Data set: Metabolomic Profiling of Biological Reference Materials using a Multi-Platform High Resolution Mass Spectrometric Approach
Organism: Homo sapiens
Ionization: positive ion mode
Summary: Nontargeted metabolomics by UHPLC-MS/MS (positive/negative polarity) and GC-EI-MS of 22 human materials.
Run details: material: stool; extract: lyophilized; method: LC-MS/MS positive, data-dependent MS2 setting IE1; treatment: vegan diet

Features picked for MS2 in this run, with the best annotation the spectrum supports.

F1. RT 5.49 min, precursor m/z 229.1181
50.983, 1 | 55.055, 2 | 60.013, 1 | 72.081, 12 (C4H10N+) | 78.888, 1
83.060, 2 | 84.044, 13 (C4H6NO+) | 86.060, 2 (C4H8NO+) | 116.966, 3 | 118.086, 19 (C5H12NO2+)
144.961, 24 | 165.102, 2 (C9H13N2O+ (CH2O2 + H2O lost)) | 183.113, 43 (C9H15N2O2+ (CH2O2 lost)) | 187.008, 8 | 211.108, 6 (C10H15N2O3+ (H2O lost))
229.118, 100 (C10H17N2O4+ precursor)
ID: The ion is C10H17N2O4+. (p = 1.00).
Possible structures (probability): H-glu-val-oh, CC(C)C(NC(=O)C(N)CCC(=O)O)C(=O)O as [M+H-H2O]+ (18%) | Pyroglutamylvaline, CC(C)C(NC(=O)C1CCC(=O)N1)C(=O)O as [M+H]+ (15%) | none of these (67%)

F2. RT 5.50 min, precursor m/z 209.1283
55.055, 19 (C4H7+) | 59.049, 3 (C3H7O+) | 83.049, 11 (C5H7O+) | 101.060, 75 (C5H9O2+) | 109.076, 61 (C6H9N2+)
209.128, 100 (C11H17N2O2+ precursor)
ID: The ion is C11H17N2O2+. (p = 0.99).
Possible structures for C11H17N2O2 [M]+ (probability): Cc1cc[n+](CCCCC(=O)O)c(N)c1 (in silico) (9%) | Cc1ccc(N)[n+](CCCCC(=O)O)c1 (in silico) (5%) | Cc1ccc[n+](CCCCC(=O)O)c1N (in silico) (4%) | none of these (82%)

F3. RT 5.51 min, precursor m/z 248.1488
69.034, 8 (C4H5O+) | 86.096, 8 (C5H12N+) | 99.044, 35 (C5H7O2+) | 132.102, 16 (C6H14NO2+) | 158.117, 24 (C8H16NO2+ (C3H6O3 lost))
174.112, 15 (C8H16NO3+ (C3H6O2 lost)) | 186.112, 7 (C9H16NO3+ (C2H6O2 lost)) | 202.143, 10 (C10H20NO3+ (CH2O2 lost)) | 204.123, 100 (C9H18NO4+ (C2H4O lost)) | 230.139, 13 (C11H20NO4+ (H2O lost))
248.149, 89 (C11H22NO5+ precursor)
ID: Ion C11H22NO5+, likely [M+H]+ of C11H21NO5; structure open. (p = 0.96)

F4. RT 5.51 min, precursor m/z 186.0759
73.065, 17 (C4H9O+) | 84.044, 38 (C4H6NO+) | 85.029, 27 (C4H5O2+) | 98.060, 11 (C5H8NO+ (C3H4O3 lost)) | 106.065, 11 (C7H8N+ (CH4O4 lost))
114.055, 24 (C5H8NO2+ (C3H4O2 lost)) | 114.066, 72 | 126.055, 98 (C6H8NO2+ (C2H4O2 lost)) | 128.071, 14 (C6H10NO2+ (C2H2O2 lost)) | 138.055, 21 (C7H8NO2+ (CH4O2 lost))
140.071, 33 (C7H10NO2+ (CH2O2 lost)) | 140.107, 23 | 140.144, 11 | 144.066, 29 (C6H10NO3+ (C2H2O lost)) | 158.081, 18 (C7H12NO3+ (CO lost))
168.066, 20 (C8H10NO3+ (H2O lost)) | 168.114, 25 | 186.076, 100 (C8H12NO4+ precursor)
ID: The ion is C8H12NO4+. (p = 0.99)

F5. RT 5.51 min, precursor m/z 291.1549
84.081, 73 (C5H10N+) | 98.110, 5 | 129.102, 18 (C6H13N2O+) | 130.086, 26 (C6H12NO2+) | 147.113, 24 (C6H15N2O2+)
164.204, 6 | 166.122, 24 (C10H16NO+) | 170.980, 6 | 209.129, 20 (C11H17N2O2+ (CH6O4 lost)) | 210.112, 24 (C11H16NO3+ (CH7NO3 lost))
228.123, 22 (C11H18NO4+ (CH5NO2 lost)) | 229.154, 34 (C11H21N2O3+ (CH2O3 lost)) | 237.123, 12 (C12H17N2O3+ (3 H2O lost)) | 255.133, 11 (C12H19N2O4+ (2 H2O lost)) | 273.145, 34 (C12H21N2O5+ (H2O lost))
273.171, 7 | 291.157, 100 (C12H23N2O6+ precursor)
ID: Ion C12H23N2O6+, likely [M+H]+ of C12H22N2O6; structure open. Likely class: Carboxylic acids and derivatives. (p = 0.99).
Possible structures for C12H22N2O6 [M+H]+ (probability): CC(O)(CC(=O)O)CC(=O)NCCCCC(N)C(=O)O (in silico) (16%) | CC(O)(CC(=O)O)CC(=O)NC(CCCCN)C(=O)O (10%) | none of these (74%)

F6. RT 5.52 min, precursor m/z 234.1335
60.045, 2 | 69.070, 2 | 86.096, 9 (C5H12N+) | 88.022, 3 | 88.039, 2 (C3H6NO2+)
103.039, 5 | 128.107, 13 | 132.102, 20 (C6H14NO2+) | 136.062, 3 | 144.102, 3 (C7H14NO2+ (C3H6O3 lost))
152.107, 3 (C9H14NO+ (CH6O4 lost)) | 158.118, 3 | 170.118, 4 (C9H16NO2+ (CH2O2 + H2O lost)) | 174.112, 12 | 188.128, 100 (C9H18NO3+ (CH2O2 lost))
198.113, 10 (C10H16NO3+ (2 H2O lost)) | 216.123, 3 (C10H18NO4+ (H2O lost)) | 234.133, 39 (C10H20NO5+ precursor)
ID: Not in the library, but it fragments like a known compound (CC(C)CC(NCC(O)C(O)CO)C(=O)O) offset by -2.0157 = -H2. Likely C10H19NO5, observed as [M+H]+. The scaffold is a hypothesis.

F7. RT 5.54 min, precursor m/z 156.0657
58.065, 3 | 82.065, 44 (C5H8N+ (C2H2O3 lost)) | 84.044, 100 (C4H6NO+ (C3H4O2 lost)) | 96.044, 11 (C5H6NO+ (C2H4O2 lost)) | 102.949, 4
110.060, 33 (C6H8NO+ (CH2O2 lost)) | 110.096, 5 | 114.055, 6 (C5H8NO2+ (C2H2O lost)) | 128.071, 32 (C6H10NO2+ (CO lost)) | 132.958, 8
138.055, 7 (C7H8NO2+ (H2O lost)) | 139.050, 4 | 156.065, 47 (C7H10NO3+ precursor)
ID: The ion is C7H10NO3+. (p = 1.00).
Possible structures (probability): allomethadione, C=CCN1C(=O)OC(C)C1=O as [M+H]+ (30%) | 4-amino-5,6-dioxoheptanoic acid, CC(=O)C(=O)C(N)CCC(=O)O as [M+H-H2O]+ (26%) | 1-(2-hydroxyethyl)-5-oxopyrrolidine-2-carboxylic acid, O=C(O)C1CCC(=O)N1CCO as [M+H-H2O]+ (5%) | CC(=O)C(=O)NCCCC(=O)O as [M+H-H2O]+ (in silico) (4%) | none of these (35%)

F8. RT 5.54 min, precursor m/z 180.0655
105.033, 1 (C7H5O+ (C2H5NO2 lost)) | 108.044, 2 (C6H6NO+ (C3H4O2 lost)) | 112.039, 4 (C5H6NO2+ (C4H4O lost)) | 114.971, 1 | 133.923, 1
134.060, 2 (C8H8NO+ (CH2O2 lost)) | 137.987, 1 | 140.034, 24 (C6H6NO3+ (C3H4 lost)) | 152.070, 6 (C8H10NO2+ (CO lost)) | 162.091, 1
162.796, 1 | 180.065, 100 (C9H10NO3+ precursor)
ID: The ion is C9H10NO3+. Likely class: Pyridines and derivatives. (p = 1.00)

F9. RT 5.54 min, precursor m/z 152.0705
58.065, 3 | 59.073, 2 | 81.009, 2 | 106.065, 3 (C7H8N+ (CH2O2 lost)) | 107.049, 4 (C7H7O+ (CH3NO lost))
107.927, 2 | 107.960, 9 | 110.060, 53 (C6H8NO+ (C2H2O lost)) | 124.076, 8 (C7H10NO+ (CO lost)) | 124.087, 2
134.060, 5 (C8H8NO+ (H2O lost)) | 152.071, 100 (C8H10NO2+ precursor)
ID: The ion is C8H10NO2+. (p = 1.00)

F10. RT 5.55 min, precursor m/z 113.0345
57.034, 1 | 67.018, 1 | 67.054, 1 | 69.034, 1 | 69.045, 1 (C3H5N2+ (CO2 lost))
70.029, 29 (C3H4NO+ (HNCO lost)) | 71.929, 2 | 71.940, 1 | 72.937, 1 | 90.948, 1
95.013, 1 | 95.024, 2 (C4H3N2O+ (H2O lost)) | 95.049, 1 | 96.008, 16 (C4H2NO2+ (NH3 lost)) | 96.045, 1
113.034, 100 (C4H5N2O2+ precursor)
ID: Uracil, C4H4N2O2, [M+H]+, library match (level 2). SMILES O=c1cc[nH]c(=O)[nH]1

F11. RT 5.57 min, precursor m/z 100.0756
55.018, 2 (C3H3O+ (C2H7N lost)) | 55.054, 6 (C4H7+ (CH3NO lost)) | 56.050, 11 (C3H6N+ (C2H4O lost)) | 57.935, 5 | 58.065, 3 (C3H8N+ (C2H2O lost))
58.998, 5 | 59.049, 4 (C3H7O+ (C2H3N lost)) | 69.070, 3 | 72.044, 8 (C3H6NO+ (C2H4 lost)) | 72.081, 5 (C4H10N+ (CO lost))
77.008, 6 | 82.014, 4 | 82.065, 3 (C5H8N+ (H2O lost)) | 83.049, 2 (C5H7O+ (NH3 lost)) | 83.085, 7
93.956, 2 | 100.076, 100 (C5H10NO+ precursor)
ID: The ion is C5H10NO+. (p = 1.00)

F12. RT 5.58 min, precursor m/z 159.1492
55.935, 6 | 57.034, 5 (C3H5O+) | 69.070, 3 (C5H9+ (C3H10N2O lost)) | 72.937, 2 | 74.060, 2 (C3H8NO+ (C5H11N lost))
86.060, 14 (C4H8NO+ (C4H11N lost)) | 86.096, 100 (C5H12N+ (C3H7NO lost)) | 90.948, 3 | 103.123, 6 (C5H15N2+ (C3H4O lost)) | 113.964, 2
116.966, 3 | 128.951, 6 | 131.118, 10 | 135.945, 4 | 142.123, 65 (C8H16NO+ (NH3 lost))
146.961, 6 | 153.956, 4 | 159.149, 79 (C8H19N2O+ precursor)
ID: C3:0 Cadaverine, C8H18N2O, [M+H]+, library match (level 2). SMILES CCC(=O)NCCCCCN

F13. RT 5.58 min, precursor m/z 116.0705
55.018, 2 | 55.935, 2 | 56.942, 14 | 56.965, 2 | 70.065, 100 (C4H8N+ (CH2O2 lost))
72.937, 33 | 74.938, 12 | 88.076, 4 | 90.948, 17 | 92.948, 10
93.037, 4 | 93.054, 3 | 98.060, 8 (C5H8NO+ (H2O lost)) | 101.083, 2 | 108.110, 1
108.958, 5 | 113.963, 10 | 116.071, 46 (C5H10NO2+ precursor)
ID: The ion is C5H10NO2+. Likely class: Carboxylic acids and derivatives. May be an in-source fragment. (p = 1.00)

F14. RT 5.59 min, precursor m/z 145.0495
53.039, 4 | 55.018, 4 | 57.034, 4 (C3H5O+ (C3H4O3 lost)) | 69.034, 2 | 71.049, 26 (C4H7O+ (C2H2O3 lost))
81.034, 9 (C5H5O+ (CH2O2 + H2O lost)) | 83.013, 5 (C4H3O2+ (C2H6O2 lost)) | 84.960, 8 | 85.028, 11 (C4H5O2+ (C2H4O2 lost)) | 91.057, 2
99.044, 100 (C5H7O2+ (CH2O2 lost)) | 101.023, 3 | 116.966, 23 | 116.997, 3 | 121.966, 8
122.019, 3 | 127.039, 27 (C6H7O3+ (H2O lost)) | 145.050, 28 (C6H9O4+ precursor)
ID: The ion is C6H9O4+. (p = 1.00)

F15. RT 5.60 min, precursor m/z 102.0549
56.050, 12 (C3H6N+ (CH2O2 lost)) | 56.058, 6 | 57.070, 15 | 58.065, 12 (C3H8N+ (CO2 lost)) | 60.045, 100 (C2H6NO+ (C2H2O lost))
61.040, 5 | 74.060, 14 (C3H8NO+ (CO lost)) | 74.068, 9 | 74.096, 11 | 77.941, 4
78.997, 6 | 84.044, 9 (C4H6NO+ (H2O lost)) | 84.081, 5 | 84.089, 11 | 85.028, 14 (C4H5O2+ (NH3 lost))
87.068, 53 | 97.008, 38 | 102.055, 25 (C4H8NO2+ precursor)
ID: The ion is C4H8NO2+. (p = 1.00)

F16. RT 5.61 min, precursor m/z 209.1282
55.055, 21 (C4H7+) | 59.049, 4 (C3H7O+) | 78.017, 1 | 83.049, 11 (C5H7O+) | 92.080, 1
100.906, 1 | 101.060, 65 (C5H9O2+) | 109.076, 59 (C6H9N2+) | 110.853, 1 | 150.054, 1
203.937, 1 | 209.128, 100 (C11H17N2O2+ precursor)
ID: Ion formula probably C11H17N2O2+. (p = 0.82)

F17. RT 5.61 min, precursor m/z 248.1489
69.034, 7 (C4H5O+) | 86.096, 5 (C5H12N+) | 92.080, 3 | 99.044, 22 (C5H7O2+) | 128.107, 4 (C7H14NO+)
132.102, 18 (C6H14NO2+) | 158.118, 22 (C8H16NO2+ (C3H6O3 lost)) | 174.112, 14 (C8H16NO3+ (C3H6O2 lost)) | 186.112, 4 | 202.144, 11 (C10H20NO3+ (CH2O2 lost))
204.123, 100 (C9H18NO4+ (C2H4O lost)) | 230.102, 4 | 230.138, 12 (C11H20NO4+ (H2O lost)) | 248.149, 72 (C11H22NO5+ precursor)
ID: Ion C11H22NO5+, likely [M+H]+ of C11H21NO5; structure open. (p = 0.96)

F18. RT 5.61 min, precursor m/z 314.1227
58.971, 4 | 59.985, 4 | 65.027, 5 | 102.011, 5 | 110.884, 5
114.055, 8 (C5H8NO2+) | 131.058, 7 | 136.076, 6 (C8H10NO+) | 154.050, 9 (C7H8NO3+) | 165.055, 22 (C9H9O3+)
214.086, 6 (C13H12NO2+) | 250.107, 54 (C13H16NO4+ (CH2O2 + H2O lost)) | 259.984, 6 | 268.117, 16 | 278.102, 81 (C14H16NO5+ (2 H2O lost))
296.113, 100 (C14H18NO6+ (H2O lost)) | 296.144, 9 | 314.124, 12 (C14H20NO7+ precursor)
ID: Ion C14H20NO7+, likely [M+H]+ of C14H19NO7; structure open. Likely class: Carboxylic acids and derivatives. (p = 0.98).
Possible structures for C14H19NO7 [M+H]+ (probability): O=C(O)C(Cc1ccc(O)cc1)NCC1(O)OCC(O)C1O (in silico) (10%) | O=C(O)C(Cc1ccc(O)cc1)NCC(=O)C(O)C(O)CO (in silico) (7%) | none of these (83%)

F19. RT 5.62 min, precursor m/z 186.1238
55.055, 1 (C4H7+) | 62.958, 1 | 84.045, 3 (C4H6NO+) | 85.029, 3 (C4H5O2+) | 114.055, 4 (C5H8NO2+ (C3H8N2 lost))
114.066, 8 (C4H8N3O+ (C4H8O lost)) | 126.055, 21 (C6H8NO2+ (C2H8N2 lost)) | 128.071, 2 (C6H10NO2+ (C2H6N2 lost)) | 138.055, 4 | 140.071, 6 (C7H10NO2+ (CH6N2 lost))
140.107, 4 | 140.142, 2 | 144.065, 7 | 158.081, 2 | 168.065, 4
168.114, 5 (C8H14N3O+ (H2O lost)) | 186.124, 100 (C8H16N3O2+ precursor)
ID: The ion is C8H16N3O2+. (p = 0.97)

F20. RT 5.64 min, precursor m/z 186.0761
55.055, 9 (C4H7+) | 73.065, 12 (C4H9O+) | 84.044, 43 (C4H6NO+) | 85.028, 21 (C4H5O2+) | 92.081, 10
98.060, 8 (C5H8NO+ (C3H4O3 lost)) | 114.055, 28 (C5H8NO2+ (C3H4O2 lost)) | 114.066, 47 | 126.055, 100 (C6H8NO2+ (C2H4O2 lost)) | 138.055, 30 (C7H8NO2+ (CH4O2 lost))
140.071, 28 (C7H10NO2+ (CH2O2 lost)) | 140.107, 29 | 140.143, 9 | 144.066, 33 (C6H10NO3+ (C2H2O lost)) | 158.081, 20 (C7H12NO3+ (CO lost))
168.066, 24 (C8H10NO3+ (H2O lost)) | 168.114, 21 | 186.077, 90 (C8H12NO4+ precursor)
ID: The ion is C8H12NO4+. (p = 1.00).
Possible structures for C8H13NO5 [M+H-H2O]+ (probability): CC1=NC2C(O1)OC(CO)C(O)C2O (11%) | 2-Acetamidoglucal, CC(=O)NC1=COC(CO)C(O)C1O (4%) | CC(=O)NC1C2OCC(O2)C(O)C1O (4%) | none of these (81%)

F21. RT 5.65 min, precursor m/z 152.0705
59.073, 3 | 106.065, 7 (C7H8N+ (CH2O2 lost)) | 107.960, 8 | 110.060, 59 (C6H8NO+ (C2H2O lost)) | 124.076, 11 (C7H10NO+ (CO lost))
124.085, 2 | 134.060, 7 (C8H8NO+ (H2O lost)) | 152.071, 100 (C8H10NO2+ precursor)
ID: The ion is C8H10NO2+. (p = 1.00)

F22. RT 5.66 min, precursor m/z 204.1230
57.045, 6 | 60.045, 7 (C2H6NO+) | 70.065, 14 (C4H8N+) | 71.049, 7 (C4H7O+) | 71.061, 7
86.097, 4 | 102.055, 4 | 112.087, 8 | 126.055, 6 (C6H8NO2+ (C3H10O2 lost)) | 128.107, 4 (C7H14NO+ (C2H4O3 lost))
134.081, 23 (C5H12NO3+ (C4H6O lost)) | 140.107, 3 | 158.082, 6 (C7H12NO3+ (C2H6O lost)) | 158.118, 100 (C8H16NO2+ (CH2O2 lost)) | 158.130, 23
173.093, 5 | 174.114, 5 | 186.113, 5 (C9H16NO3+ (H2O lost))
ID: The ion is C9H18NO4+. (p = 1.00)

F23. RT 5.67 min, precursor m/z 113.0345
57.034, 1 | 67.018, 1 | 67.054, 1 | 69.034, 1 | 69.045, 1
70.029, 28 (C3H4NO+ (HNCO lost)) | 71.049, 1 | 71.929, 2 | 71.940, 1 | 72.937, 1
85.028, 1 | 89.951, 1 | 90.948, 1 | 95.013, 1 | 95.024, 2 (C4H3N2O+ (H2O lost))
95.049, 1 | 96.008, 17 (C4H2NO2+ (NH3 lost)) | 113.035, 100 (C4H5N2O2+ precursor)
ID: Ion C4H5N2O2+, likely [M+H]+ of C4H4N2O2; structure open. (p = 0.95).
Possible structures for C4H4N2O2 [M+H]+ (probability): Uracil, O=c1cc[nH]c(=O)[nH]1 (48%) | none of these (52%)

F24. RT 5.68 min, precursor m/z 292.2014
70.065, 9 (C4H8N+) | 72.081, 24 (C4H10N+) | 82.026, 2 | 100.076, 8 (C5H10NO+) | 117.101, 2 (C5H13N2O+)
134.906, 2 | 146.092, 3 (C5H12N3O2+) | 147.044, 7 (C9H7O2+) | 155.118, 22 (C8H15N2O+) | 169.213, 2
171.149, 10 (C9H19N2O+) | 172.145, 8 (C8H18N3O+) | 176.107, 37 (C11H14NO+) | 204.102, 46 (C12H14NO2+ (C4H12N2 lost)) | 221.129, 11 (C12H17N2O2+ (C4H9N lost))
275.175, 23 (C16H23N2O2+ (NH3 lost)) | 278.907, 3 | 292.202, 100 (C16H26N3O2+ precursor)
ID: The ion is C16H26N3O2+. (p = 0.98)

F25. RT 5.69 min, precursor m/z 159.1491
55.935, 9 | 57.034, 4 (C3H5O+) | 69.070, 4 (C5H9+ (C3H10N2O lost)) | 74.060, 3 (C3H8NO+ (C5H11N lost)) | 86.060, 16 (C4H8NO+ (C4H11N lost))
86.096, 100 (C5H12N+ (C3H7NO lost)) | 90.948, 2 | 103.123, 6 (C5H15N2+ (C3H4O lost)) | 113.964, 2 | 116.966, 4
125.961, 3 | 128.951, 8 | 131.118, 12 | 135.946, 5 | 142.123, 68 (C8H16NO+ (NH3 lost))
146.961, 7 | 153.956, 4 | 159.149, 89 (C8H19N2O+ precursor)
ID: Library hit: C3:0 Cadaverine; C8H18N2O; [M+H]+; CCC(=O)NCCCCCN.

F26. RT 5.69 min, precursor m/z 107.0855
53.039, 5 (C4H5+ (C4H6 lost)) | 60.900, 4 | 65.039, 6 (C5H5+ (C3H6 lost)) | 66.943, 3 | 75.094, 4
78.996, 4 | 79.054, 40 (C6H7+ (C2H4 lost)) | 88.952, 5 | 91.054, 59 (C7H7+ (CH4 lost)) | 95.049, 4
97.008, 37 | 105.070, 31 | 107.086, 100 (C8H11+ precursor)
ID: The ion is C8H11+. (p = 1.00).
Possible structures for C8H12O [M+H-H2O]+ (probability): 2,5-dimethylcyclohexa-2,4-dien-1-ol, CC1=CC=C(C)C(O)C1 (7%) | 1,5-dimethylcyclohexa-2,4-dien-1-ol, CC1=CC=CC(C)(O)C1 (6%) | 1,4-dimethylcyclohexa-2,4-dien-1-ol, CC1=CCC(C)(O)C=C1 (5%) | none of these (82%)

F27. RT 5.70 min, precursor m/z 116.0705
55.935, 3 | 56.935, 2 | 56.942, 15 | 57.935, 2 | 70.065, 100 (C4H8N+ (CH2O2 lost))
72.937, 32 | 74.938, 15 | 88.076, 6 (C4H10NO+ (CO lost)) | 90.948, 19 | 92.948, 9
93.036, 2 | 93.054, 6 | 98.060, 5 (C5H8NO+ (H2O lost)) | 101.083, 2 | 102.903, 2
108.958, 3 | 113.964, 15 | 116.071, 42 (C5H10NO2+ precursor)
ID: The ion is C5H10NO2+. May be an in-source fragment. (p = 1.00)

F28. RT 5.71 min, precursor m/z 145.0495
53.039, 5 (C4H5+ (C2H4O4 lost)) | 55.018, 3 | 55.054, 3 | 57.034, 4 (C3H5O+ (C3H4O3 lost)) | 71.049, 28 (C4H7O+ (C2H2O3 lost))
81.034, 10 (C5H5O+ (CH2O2 + H2O lost)) | 83.013, 4 (C4H3O2+ (C2H6O2 lost)) | 84.960, 7 | 85.028, 9 (C4H5O2+ (C2H4O2 lost)) | 91.057, 5
99.044, 100 (C5H7O2+ (CH2O2 lost)) | 101.024, 3 | 102.970, 3 | 116.966, 24 | 121.966, 12
122.019, 4 | 127.039, 32 (C6H7O3+ (H2O lost)) | 145.050, 32 (C6H9O4+ precursor)
ID: The ion is C6H9O4+. (p = 1.00)

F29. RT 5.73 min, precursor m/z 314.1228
107.049, 5 (C7H7O+) | 114.055, 7 (C5H8NO2+) | 131.058, 6 | 132.066, 4 (C5H10NO3+) | 136.076, 11 (C8H10NO+)
148.076, 4 (C9H10NO+) | 154.050, 12 (C7H8NO3+) | 165.055, 16 (C9H9O3+) | 172.060, 3 | 182.081, 7 (C9H12NO3+)
194.081, 3 | 214.087, 4 | 250.107, 74 (C13H16NO4+ (CH2O2 + H2O lost)) | 268.118, 16 (C13H18NO5+ (CH2O2 lost)) | 278.102, 77 (C14H16NO5+ (2 H2O lost))
296.078, 4 | 296.113, 100 (C14H18NO6+ (H2O lost)) | 314.122, 8 (C14H20NO7+ precursor)
ID: Ion C14H20NO7+, likely [M+H]+ of C14H19NO7; structure open. (p = 0.99).
Possible structures for C14H19NO7 [M+H]+ (probability): O=C(O)C(Cc1ccc(O)cc1)NCC1(O)OCC(O)C1O (in silico) (10%) | O=C(O)C(Cc1ccc(O)cc1)NCC(=O)C(O)C(O)CO (in silico) (7%) | none of these (83%)
